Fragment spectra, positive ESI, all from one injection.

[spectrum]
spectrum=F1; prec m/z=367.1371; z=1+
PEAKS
[367.1370, 1.000] = precursor
[151.0388, 0.126] = C8H7O3+
[207.1007, 0.101] = C12H15O3+
[205.0783, 0.040]
[95.0836, 0.024]
[339.1142, 0.023]
Interpretation: Composition C16H24NaO8+; not identified further. Retention 3.2 min.

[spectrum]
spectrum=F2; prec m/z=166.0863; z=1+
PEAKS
[120.0806, 1.000] = C8H10N+ phenylalanine immonium
[103.0539, 0.735] = C8H7+ (CH5NO2 lost)
[105.0441, 0.124]
[91.0532, 0.081] = C7H7+ benzyl/tropylium
[121.0844, 0.080]
[95.0494, 0.058] = C6H7O+ (C3H5NO lost)
[93.0694, 0.056] = C7H9+ (*Cc1ccccc1)
[104.0583, 0.052]
[119.0714, 0.042]
[146.0611, 0.038]
[118.0647, 0.035] = C8H8N+ (CH4O2 lost)
[107.0490, 0.031]
[79.0549, 0.028] = C6H7+ (*c1ccccc1)
[77.0381, 0.027]
[102.0459, 0.026]
Interpretation: Neutral formula C9H11NO2 ([M+H]+); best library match Phenylalanine, SMILES NC(Cc1ccccc1)C(=O)O. (Organic acids and derivatives / Carboxylic acids and derivatives). Retention 0.5 min.

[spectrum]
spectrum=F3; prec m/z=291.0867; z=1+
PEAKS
[139.0379, 1.000] = C7H7O3+
[123.0436, 0.565] = C7H7O2+
[161.0584, 0.205]
[147.0431, 0.199] = C9H7O2+
[179.0706, 0.108] = C10H11O3+
[207.0644, 0.104] = C11H11O4+ (C4H4O2 lost)
[137.0228, 0.064] = C7H5O3+
[163.0409, 0.057]
[140.0414, 0.057]
[165.0522, 0.054]
[189.0546, 0.048] = C11H9O3+
[143.0484, 0.046] = C10H7O+
[135.0416, 0.039]
[124.0473, 0.039]
[119.0497, 0.036] = C8H7O+
[177.0563, 0.034]
[127.0391, 0.029] = C6H7O3+
[111.0443, 0.025] = C6H7O2+
[148.0477, 0.024]
[136.0476, 0.024]
[153.0592, 0.024]
Interpretation: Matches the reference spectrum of epicatechin. Formula C15H14O6, ion [M+H]+, structure Oc1cc(O)c2c(c1)OC(c1ccc(O)c(O)c1)C(O)C2. The spectrum does not separate it from 3`,4,4`,5,7-Pentahydroxyflavan (Oc1cc(O)c2c(c1)OC(c1ccc(O)c(O)c1)CC2O). Retention 1.6 min.

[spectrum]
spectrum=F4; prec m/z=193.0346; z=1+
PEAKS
[111.0078, 1.000] = C5H3O3+ (CH6O4 lost)
[139.0016, 0.660]
[68.9973, 0.543] = C3HO2+
[129.0176, 0.246] = C5H5O4+ (CH2O2 + H2O lost)
[87.0080, 0.100] = C3H3O3+
[115.0048, 0.074]
[138.0638, 0.067]
[157.0161, 0.057]
Interpretation: C6H8O7, seen as [M+H]+. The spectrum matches Citric acid, O=C(O)CC(O)(CC(=O)O)C(=O)O (MSI level 2). Retention 0.4 min.

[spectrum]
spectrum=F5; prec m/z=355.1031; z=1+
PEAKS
[163.0391, 1.000] = C9H7O3+
[135.0439, 0.127] = C8H7O2+
[145.0287, 0.111] = C9H5O2+
[164.0418, 0.082]
[117.0335, 0.036] = C8H5O+
Interpretation: Neutral formula C16H18O9 ([M+H]+); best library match Chlorogenic Acid, SMILES O=C(C=Cc1ccc(O)c(O)c1)OC1CC(O)(C(=O)O)CC(O)C1O. Alternative with the same formula: Cryptochlorogenic acid (O=C(C=Cc1ccc(O)c(O)c1)OC1C(O)CC(O)(C(=O)O)CC1O). Retention 2.0 min.

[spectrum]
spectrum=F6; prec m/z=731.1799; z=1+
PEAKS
[377.0853, 1.000]
[378.0871, 0.165]
[163.0389, 0.140] = C9H7O3+
[379.0917, 0.041]
[374.0773, 0.029]
[164.0421, 0.025]
[585.1070, 0.021]
Interpretation: Composition C32H36NaO18+; not identified further. Class: Organooxygen compounds. Retention 2.1 min.

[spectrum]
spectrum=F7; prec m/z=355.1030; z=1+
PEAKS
[163.0390, 1.000] = C9H7O3+
[135.0437, 0.161] = C8H7O2+
[145.0283, 0.147] = C9H5O2+
[164.0423, 0.108]
[117.0322, 0.035]
Interpretation: Level 2: Chlorogenic Acid | C16H18O9 | [M+H]+ | c1cc(O)c(O)cc1C=CC(=O)OC1CC(O)(C(=O)O)CC(O)C1O The isomer Cryptochlorogenic acid (O=C(C=Cc1ccc(O)c(O)c1)OC1C(O)CC(O)(C(=O)O)CC1O) fits about as well. Compound class: Organooxygen compounds. Retention 0.9 min.

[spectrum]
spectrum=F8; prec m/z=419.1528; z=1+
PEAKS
[317.0844, 1.000] = C11H18NaO9+
[419.1527, 0.666] = precursor
[318.0870, 0.139]
[319.0890, 0.033]
[133.0662, 0.027]
[229.0682, 0.024]
[185.0425, 0.023]
Interpretation: Likely formula C16H28O11 ([M+Na]+, ion C16H28NaO11+). Class: Fatty Acyls. Retention 2.5 min.
Ranked candidates for C16H28O11 [M+Na]+: CCC(C)C(=O)OC1OC(COC2OCC(O)C(O)C2O)C(O)C(O)C1O (14%) | 1-(3-Methylbutanoyl)-6-apiosylglucose, CC(C)CC(=O)OC1OC(COC2OCC(O)(CO)C2O)C(O)C(O)C1O (6%) | other (80%)

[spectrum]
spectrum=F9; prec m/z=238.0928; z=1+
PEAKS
[157.0493, 1.000] = C7H9O4+ (CH7NO3 lost)
[139.0024, 0.715]
[129.0176, 0.467] = C5H5O4+
[133.0492, 0.414] = C5H9O4+
[111.0063, 0.409]
[163.0402, 0.228]
[157.0145, 0.220]
[161.0122, 0.215]
[115.0379, 0.211] = C5H7O3+
[120.0076, 0.195]
[143.0009, 0.178]
[135.0438, 0.143]
[124.9931, 0.133]
[68.9962, 0.088] = C3HO2+
[117.0328, 0.083]
[179.0238, 0.081]
[105.0192, 0.076]
[203.0229, 0.071]
[158.0543, 0.060]
[177.0061, 0.059]
[98.0107, 0.058]
[133.0148, 0.054]
[101.9955, 0.052]
[130.0210, 0.052]
[185.0465, 0.051]
[164.0428, 0.047]
[115.0046, 0.047]
[112.0117, 0.044]
Interpretation: Composition C8H16NO7+; not identified further. Another ion of the same compound would help confirm this. Retention 0.9 min.

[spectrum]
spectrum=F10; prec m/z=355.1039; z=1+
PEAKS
[163.0389, 1.000] = C9H7O3+
[145.0291, 0.146] = C9H5O2+
[135.0434, 0.132] = C8H7O2+
[164.0426, 0.129]
[117.0333, 0.038] = C8H5O+
Interpretation: Chlorogenic Acid, C16H18O9, [M+H]+, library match (level 2). SMILES O=C(C=Cc1ccc(O)c(O)c1)OC1CC(O)(C(=O)O)CC(O)C1O Ambiguous: Cryptochlorogenic acid (O=C(C=Cc1ccc(O)c(O)c1)OC1C(O)CC(O)(C(=O)O)CC1O) fits too. Compound class: Organooxygen compounds. Retention 2.0 min.

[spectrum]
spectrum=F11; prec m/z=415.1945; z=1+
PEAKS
[415.1942, 1.000] = precursor
[253.1418, 0.194]
[203.0518, 0.056] = C6H12NaO6+
[254.1447, 0.027]
[251.1255, 0.026] = C12H20NaO4+
[413.1811, 0.026]
[413.2475, 0.011]
[235.1304, 0.010] = C12H20NaO3+
[185.0418, 0.009] = C6H10NaO5+
[371.1396, 0.009]
[204.0560, 0.008]
[353.1995, 0.008]
[133.0624, 0.007]
[212.0995, 0.007]
[237.0324, 0.007]
[269.1095, 0.007]
[295.1494, 0.007]
Interpretation: Likely formula C18H32O9 ([M+Na]+, ion C18H32NaO9+). Retention 3.7 min.

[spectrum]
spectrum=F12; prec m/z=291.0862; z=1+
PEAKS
[139.0390, 1.000] = C7H7O3+
[123.0438, 0.542] = C7H7O2+
[147.0438, 0.257] = C9H7O2+
[161.0607, 0.207]
[207.0657, 0.076] = C11H11O4+ (C4H4O2 lost)
[165.0551, 0.073] = C9H9O3+
[140.0407, 0.064]
[189.0560, 0.063]
[119.0477, 0.063]
[179.0704, 0.042] = C10H11O3+
[177.0540, 0.040] = C10H9O3+
[151.0397, 0.035] = C8H7O3+
[111.0440, 0.035] = C6H7O2+
[124.0468, 0.033]
[115.0509, 0.032]
[151.0734, 0.031]
[137.0238, 0.030] = C7H5O3+
[143.0486, 0.029] = C10H7O+
[153.0521, 0.027]
[133.0674, 0.021]
Interpretation: [M+H]+, C15H14O6, OC1Cc2c(O)cc(O)cc2OC1c1ccc(O)c(O)c1, epicatechin [level 2] Ambiguous: 3`,4,4`,5,7-Pentahydroxyflavan (Oc1cc(O)c2c(c1)OC(c1ccc(O)c(O)c1)CC2O) fits too. Retention 3.1 min.

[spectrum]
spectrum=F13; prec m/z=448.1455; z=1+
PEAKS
[286.0928, 1.000] = C12H16NO7+
[124.0392, 0.773] = C6H6NO2+
[268.0825, 0.386] = C12H14NO6+
[106.0285, 0.271] = C6H4NO+
[250.0708, 0.211] = C12H12NO5+
[127.0384, 0.205] = C6H7O3+
[287.0958, 0.163]
[245.0065, 0.124]
[229.0326, 0.113]
[109.0274, 0.095] = C6H5O2+
[97.0283, 0.082] = C5H5O2+
[287.0543, 0.055] = C15H11O6+
[145.0494, 0.054] = C6H9O4+
[85.0285, 0.054] = C4H5O2+
[241.1051, 0.048]
[125.0425, 0.041]
[251.0755, 0.031]
[99.0438, 0.030]
[81.0331, 0.029]
[286.0365, 0.028]
[120.0804, 0.026]
[269.0857, 0.025]
[115.0383, 0.022]
[196.0630, 0.022]
[78.0336, 0.022]
[241.0686, 0.020]
Interpretation: Likely formula C18H25NO12 ([M+H]+, ion C18H26NO12+). Retention 0.5 min.
Ranked candidates for C18H25NO12 [M+H]+: O=C(OCC1OC(OC2(CO)OC(CO)C(O)C2O)C(O)C(O)C1O)c1cccnc1 (in silico) (16%) | O=C(OCC1OC(OC2OC(CO)C(O)C(O)C2O)C(O)C(O)C1O)c1cccnc1 (in silico) (5%) | other (79%)

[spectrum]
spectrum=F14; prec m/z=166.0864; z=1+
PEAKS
[120.0807, 1.000] = C8H10N+ phenylalanine immonium
[103.0541, 0.577] = C8H7+ (CH5NO2 lost)
[105.0445, 0.125]
[121.0836, 0.101]
[91.0546, 0.060] = C7H7+ benzyl/tropylium
[95.0493, 0.052] = C6H7O+ (C3H5NO lost)
[138.0542, 0.052]
[93.0699, 0.047] = C7H9+ (*Cc1ccccc1)
[104.0567, 0.042]
[107.0491, 0.041]
[79.0540, 0.029] = C6H7+ (*c1ccccc1)
[119.0722, 0.020]
Interpretation: Phenylalanine, C9H11NO2, [M+H]+, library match (level 2). SMILES NC(Cc1ccccc1)C(=O)O. (Organic acids and derivatives / Carboxylic acids and derivatives). Retention 0.6 min.

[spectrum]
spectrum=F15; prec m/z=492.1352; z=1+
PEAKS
[286.0927, 1.000] = C12H16NO7+
[124.0391, 0.460] = C6H6NO2+
[287.0967, 0.146]
[250.0715, 0.040] = C12H12NO5+
[125.0418, 0.034]
[106.0285, 0.031]
[268.0818, 0.031]
[288.0992, 0.027]
[164.0705, 0.020]
Interpretation: Level 4: C19H26NO14+. Retention 0.5 min.

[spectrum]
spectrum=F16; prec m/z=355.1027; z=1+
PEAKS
[163.0390, 1.000] = C9H7O3+
[135.0438, 0.139] = C8H7O2+
[145.0284, 0.110] = C9H5O2+
[164.0427, 0.096]
[117.0322, 0.046]
[136.0473, 0.023]
Interpretation: C16H18O9, seen as [M+H]+. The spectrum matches Chlorogenic Acid, C1(OC(=O)C=Cc2ccc(O)c(O)c2)CC(O)(C(=O)O)CC(O)C1O (MSI level 2). Could also be Cryptochlorogenic acid (O=C(C=Cc1ccc(O)c(O)c1)OC1C(O)CC(O)(C(=O)O)CC1O). (Organooxygen compounds). Retention 3.0 min.

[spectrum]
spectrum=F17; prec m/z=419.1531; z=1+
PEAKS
[317.0854, 1.000] = C13H17O9+
[419.1538, 0.833] = precursor
[318.0875, 0.141]
[229.0677, 0.057] = C8H14NaO6+
[185.0450, 0.026]
[319.0885, 0.026]
[317.0091, 0.025]
Interpretation: Likely formula C16H28O11 ([M+Na]+, ion C16H28NaO11+). Class: Fatty Acyls. Retention 2.5 min.
Ranked candidates for C16H28O11 [M+Na]+: CCC(C)C(=O)OC1OC(COC2OCC(O)C(O)C2O)C(O)C(O)C1O (14%) | 1-(3-Methylbutanoyl)-6-apiosylglucose, CC(C)CC(=O)OC1OC(COC2OCC(O)(CO)C2O)C(O)C(O)C1O (6%) | other (80%)

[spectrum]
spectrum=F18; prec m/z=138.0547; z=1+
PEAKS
[138.0554, 1.000] = precursor
[96.0435, 0.392] = C5H6NO+ (C2H2O lost)
[78.0338, 0.247] = C5H4N+ (C2H4O2 lost)
[79.0413, 0.244] = C5H5N+•
[124.0401, 0.213] = C6H6NO2+ (CH2 lost)
[108.0438, 0.139] = C6H6NO+ (CH2O lost)
[111.0304, 0.055] = C5H5NO2+•
Interpretation: Composition C7H8NO2+; not identified further. Class: Pyridines and derivatives. Retention 1.2 min.

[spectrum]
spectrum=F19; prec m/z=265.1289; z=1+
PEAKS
[85.0284, 1.000] = C4H5O2+
[145.0493, 0.745] = C6H9O4+
[127.0389, 0.620] = C6H7O3+
[97.0287, 0.315] = C5H5O2+
[109.0283, 0.282] = C6H5O2+
[103.0753, 0.135] = C5H11O2+
[163.0596, 0.101] = C6H11O5+
[99.0443, 0.094] = C5H7O2+
[81.0322, 0.078]
[101.0235, 0.061] = C4H5O3+
[128.0433, 0.060]
[86.0310, 0.053]
[115.0401, 0.051]
[87.0417, 0.044]
[91.0404, 0.044]
[119.0855, 0.037]
[98.0302, 0.037]
[103.0389, 0.032]
Interpretation: Likely formula C11H20O7 ([M+H]+, ion C11H21O7+). Retention 1.8 min.

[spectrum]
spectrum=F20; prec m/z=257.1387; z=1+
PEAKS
[137.0589, 1.000] = C8H9O2+
[105.0697, 0.286] = C8H9+
[133.0652, 0.264] = C9H9O+
[165.0930, 0.133]
[138.0620, 0.105]
[149.0623, 0.054]
[122.0360, 0.051]
[134.0677, 0.050]
[103.0529, 0.034]
[175.0723, 0.034]
Interpretation: Likely formula C13H20O5 ([M+H]+, ion C13H21O5+). Retention 3.0 min.
Ranked candidates for C13H20O5 [M+H]+: 2-[4-(3-Hydroxypropyl)-2-methoxyphenoxy]-1,3-propanediol, COc1cc(CCCO)ccc1OC(CO)CO (50%) | other (50%)

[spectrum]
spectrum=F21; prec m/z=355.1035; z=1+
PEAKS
[163.0391, 1.000] = C9H7O3+
[135.0439, 0.137] = C8H7O2+
[145.0284, 0.108] = C9H5O2+
[164.0429, 0.082]
[117.0334, 0.033] = C8H5O+
Interpretation: Chlorogenic Acid, C16H18O9, [M+H]+, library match (level 2). SMILES O=C(C=Cc1ccc(O)c(O)c1)OC1CC(O)(C(=O)O)CC(O)C1O Could also be Cryptochlorogenic acid (O=C(C=Cc1ccc(O)c(O)c1)OC1C(O)CC(O)(C(=O)O)CC1O). Retention 2.1 min.

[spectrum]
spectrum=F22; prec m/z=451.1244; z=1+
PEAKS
[287.0558, 1.000] = C15H11O6+
[139.0385, 0.271] = C7H7O3+
[288.0597, 0.193]
[289.0701, 0.176] = C15H13O6+
[123.0434, 0.115] = C7H7O2+
[135.0443, 0.099] = C8H7O2+
[151.0394, 0.082] = C8H7O3+
[127.0384, 0.063] = C6H7O3+
[271.0634, 0.060]
[163.0401, 0.052]
[85.0280, 0.050] = C4H5O2+
[137.0233, 0.040]
[261.0765, 0.039]
[290.0747, 0.028]
[179.0341, 0.025]
[145.0511, 0.023]
[109.0271, 0.022]
[273.0781, 0.021]
[97.0287, 0.021]
Interpretation: Likely formula C21H22O11 ([M+H]+, ion C21H23O11+). Class: Flavonoids. Retention 3.2 min.
Ranked candidates for C21H22O11 [M+H]+: Astilbin, CC1OC(OC2C(=O)c3c(O)cc(O)cc3OC2c2ccc(O)c(O)c2)C(O)C(O)C1O (20%) | OCC1OC(OC2=Cc3c(O)cc(O)cc3OC2c2ccc(O)c(O)c2)C(O)C(O)C1O (4%) | other (76%)

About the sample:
Source given for the study: food metagenome
Acquired on: maXis
Preparation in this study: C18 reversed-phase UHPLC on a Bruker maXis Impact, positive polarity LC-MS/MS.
Run details: material: nectarine; setting: food; method: maXis Impact C18 RP-UHPLC positive mode
Dataset: GFOP CMI workshop test data
